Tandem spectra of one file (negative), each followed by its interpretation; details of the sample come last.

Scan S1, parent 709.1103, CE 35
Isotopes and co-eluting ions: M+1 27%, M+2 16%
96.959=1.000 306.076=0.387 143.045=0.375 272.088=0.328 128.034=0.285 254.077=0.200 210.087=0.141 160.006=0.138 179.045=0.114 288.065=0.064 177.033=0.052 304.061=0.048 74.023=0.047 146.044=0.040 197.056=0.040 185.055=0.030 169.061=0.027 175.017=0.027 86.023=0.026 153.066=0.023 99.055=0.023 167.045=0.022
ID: C38H22FN6O4S2- fits the precursor and fragments; [M-H]- of C38H23FN6O4S2. Structure not assigned. Elutes at 10.5 min.
Peak formulas, by exact mass: m/z 96.959 CH2FS2-

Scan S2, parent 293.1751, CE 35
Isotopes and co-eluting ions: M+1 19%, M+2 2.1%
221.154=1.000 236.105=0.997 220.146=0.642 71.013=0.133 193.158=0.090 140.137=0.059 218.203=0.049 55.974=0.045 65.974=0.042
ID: C17H25O4-; most likely C17H26O4 as [M-H]-. No structure assigned. Elutes at 0.4 min.
Peak formulas, by exact mass: m/z 236.105 C13H16O4-• | m/z 221.154 C14H21O2- | m/z 220.146 C14H20O2-•
Ranked candidates for C17H26O4 [M-H]-: 0.18 CC(C)(C)C1=CC(O)(CCC(=O)O)C=C(C(C)(C)C)C1=O | 0.04 CCOC(=O)C1=CC(O)(C(C)(C)C)C(=O)C(C(C)(C)C)=C1 | 0.04 (3,5-ditert-butyl-4-hydroxyphenyl) 3-hydroxypropanoate, CC(C)(C)c1cc(OC(=O)CCO)cc(C(C)(C)C)c1O | 0.74 something else

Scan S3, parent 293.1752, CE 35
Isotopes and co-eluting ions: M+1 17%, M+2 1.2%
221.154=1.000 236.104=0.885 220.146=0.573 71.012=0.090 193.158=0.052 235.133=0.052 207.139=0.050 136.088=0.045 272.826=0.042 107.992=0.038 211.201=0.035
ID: Composition C17H25O4-; not identified further. Elutes at 27.0 min.
Peak formulas, by exact mass: m/z 236.104 C13H16O4-• | m/z 221.154 C14H21O2- | m/z 220.146 C14H20O2-• | m/z 207.139 C13H19O2-

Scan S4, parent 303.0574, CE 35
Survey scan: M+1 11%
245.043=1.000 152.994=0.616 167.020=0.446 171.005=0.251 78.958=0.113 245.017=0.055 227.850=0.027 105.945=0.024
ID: Ion C9H11N4O8-; neutral C9H12N4O8, RDBE 6; structure open. Elutes at 6.5 min.
Peak formulas, by exact mass: m/z 245.043 C8H9N2O7- | m/z 245.017 C6H5N4O7- | m/z 171.005 C5H3N2O5- | m/z 167.020 C4H7O7-

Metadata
Sample origin: Mus musculus
Acquired on: Thermo Q Exactive Orbitrap
Study design: Atlas of fetal mouse metabolism during mid-to-late gestation in normal and diabetic (Akita) pregnancy using 13C-glucose infusion. Fetal tissues were harvested at several embryonic days and infusion time points. This dataset covers placenta samples from wild type and Akita dams.
Sample: method: HILIC, polarity switching, 13C-glucose tracing; genotype: wild type; material: placenta; chromatography: HILIC; SeQuant ZIC-HILIC (150 x 2.1mm,5um)
Data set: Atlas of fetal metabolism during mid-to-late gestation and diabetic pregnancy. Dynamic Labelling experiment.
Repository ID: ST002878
